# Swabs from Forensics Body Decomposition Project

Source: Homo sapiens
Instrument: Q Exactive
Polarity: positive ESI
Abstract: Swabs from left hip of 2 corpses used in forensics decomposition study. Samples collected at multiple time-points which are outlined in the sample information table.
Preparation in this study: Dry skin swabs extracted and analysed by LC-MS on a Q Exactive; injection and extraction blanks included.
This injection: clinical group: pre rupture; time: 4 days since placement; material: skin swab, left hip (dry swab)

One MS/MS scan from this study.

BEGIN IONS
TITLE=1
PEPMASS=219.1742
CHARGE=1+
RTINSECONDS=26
219.1740 100 precursor
205.1586 19 C14H21O+ (CH2 lost)
204.1489 2
203.1434 14 C14H19O+ (CH4 lost)
193.1610 2
179.1091 2
175.1501 3
175.1368 2
165.0929 2
161.0971 4 C11H13O+ (C4H10 lost)
151.0981 1
146.1878 2
145.0663 1
135.1183 1
135.0817 2 C9H11O+ (C6H12 lost)
133.1025 2
121.0661 2 C8H9O+ (C7H14 lost)
119.0866 3 C9H11+
109.1022 3 C8H13+
107.0865 3 C8H11+
105.9104 1
105.0710 3 C8H9+
95.0867 2 C7H11+
87.0454 8
87.0409 2
83.0869 1
81.0713 2
END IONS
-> Composition C15H23O+; not identified further.
Candidates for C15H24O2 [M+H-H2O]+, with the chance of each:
  0.23 3,5-Di-tert-butyl-4-hydroxybenzyl alcohol, CC(C)(C)c1cc(CO)cc(C(C)(C)C)c1O
  0.09 2,5-Di-tert-butyl-4-methoxyphenol, COc1cc(C(C)(C)C)c(O)cc1C(C)(C)C
  0.08 2,6-di-tert-butyl-4-methoxyphenol, COc1cc(C(C)(C)C)c(O)c(C(C)(C)C)c1
  0.60 other
